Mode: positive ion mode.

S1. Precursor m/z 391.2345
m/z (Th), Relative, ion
359.2064, 0.28, 
284.1560, 0.05, 
283.1542, 1.00, C13H21N3O4+•
253.1426, 0.02, 
207.1621, 0.03, 
207.1007, 0.67, 
177.0899, 0.12, C11H13O2+
C15H30N6O6, seen as [M+H]+; assigned to Hexa(methoxymethyl)melamine, COCN(COC)c1nc(N(COC)COC)nc(N(COC)COC)n1. Class: Organonitrogen compounds. Estimated probability 0.95. Retention time: 2.8 min.
Candidates for C15H30N6O6 [M+H]+, with the chance of each: Hexa(methoxymethyl)melamine, COCN(COC)c1nc(N(COC)COC)nc(N(COC)COC)n1 (95%) | other (5%)

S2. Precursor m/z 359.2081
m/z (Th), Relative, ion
329.1948, 0.04, C13H25N6O4+ loss of CH2O
284.1543, 0.02, 
283.1534, 0.50, C13H21N3O4+•
253.1412, 0.03, 
208.1030, 0.06, 
207.1002, 1.00, 
177.0895, 0.65, 
The ion is C14H27N6O5+. Class: Organonitrogen compounds. Estimated probability 0.97. Retention time: 2.8 min.
Candidates for C14H28N6O6 [M+H-H2O]+, with the chance of each: COCN(CO)c1nc(N(COC)COC)nc(N(COC)COC)n1 (30%) | other (70%)

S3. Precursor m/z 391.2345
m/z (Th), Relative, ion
360.2091, 0.02, 
359.2065, 0.36, 
329.1945, 0.03, 
284.1564, 0.06, 
283.1539, 1.00, C13H21N3O4+•
253.1434, 0.02, 
207.1620, 0.02, 
207.1010, 0.64, 
177.0892, 0.10, 
C15H30N6O6, seen as [M+H]+; assigned to Hexa(methoxymethyl)melamine, COCN(COC)c1nc(N(COC)COC)nc(N(COC)COC)n1. Class: Organonitrogen compounds. Estimated probability 0.94. Retention time: 2.8 min.
Candidates for C15H30N6O6 [M+H]+, with the chance of each: Hexa(methoxymethyl)melamine, COCN(COC)c1nc(N(COC)COC)nc(N(COC)COC)n1 (94%) | other (6%)

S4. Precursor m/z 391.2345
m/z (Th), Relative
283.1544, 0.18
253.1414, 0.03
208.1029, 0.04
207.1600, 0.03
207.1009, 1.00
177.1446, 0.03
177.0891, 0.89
C15H30N6O6, seen as [M+H]+; assigned to Hexa(methoxymethyl)melamine, COCN(COC)c1nc(N(COC)COC)nc(N(COC)COC)n1. Class: Organonitrogen compounds. Estimated probability 0.93. Retention time: 2.8 min.
Candidates for C15H30N6O6 [M+H]+, with the chance of each: Hexa(methoxymethyl)melamine, COCN(COC)c1nc(N(COC)COC)nc(N(COC)COC)n1 (93%) | other (7%)

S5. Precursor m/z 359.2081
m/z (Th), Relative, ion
359.2043, 0.02, C14H27N6O5+ (precursor)
329.2008, 0.02, 
283.1532, 0.28, C13H21N3O4+•
253.1417, 0.03, 
208.0997, 0.03, 
207.1004, 1.00, 
178.0915, 0.03, 
177.0894, 0.53, 
The ion is C14H27N6O5+. Class: Organonitrogen compounds. Estimated probability 0.97. Retention time: 2.8 min.
Candidates for C14H28N6O6 [M+H-H2O]+, with the chance of each: COCN(CO)c1nc(N(COC)COC)nc(N(COC)COC)n1 (30%) | other (70%)

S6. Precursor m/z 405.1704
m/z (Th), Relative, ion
405.1679, 0.06, C25H25O5+ (precursor)
388.1581, 0.11, 
387.1586, 1.00, C25H23O4+ loss of H2O
264.0659, 0.03, 
263.0687, 0.48, C17H11O3+ loss of C8H14O2
249.0540, 0.14, C16H9O3+ loss of C9H16O2
243.1732, 0.03, 
235.0388, 0.15, 
154.1273, 0.03, 
153.1287, 0.23, 
151.0750, 0.03, 
139.1112, 0.11, C9H15O+
135.1162, 0.19, C10H15+
133.0632, 0.03, 
125.0964, 0.18, C8H13O+
111.0827, 0.03, 
111.0462, 0.04, 
107.0864, 0.17, C8H11+
Precursor ion composition C25H25O5+; no structure assigned. Retention time: 3.2 min.

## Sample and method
Sample origin: Salinispora oceanensis
Acquired on: 6520 Quadrupole Time-of-Flight LC/MS
Preparation in this study: Cultures grown in A1 medium, extracted with ethyl acetate at day 7 and 12; LC-MS on an Agilent 6520 Q-TOF, positive ionization.
Time: day 7
Setting: isolation site: Madeira Islands
Medium: A1 medium
Strain: CNY_673
Extract: ethyl acetate
Study: Salinispora chemotyping project
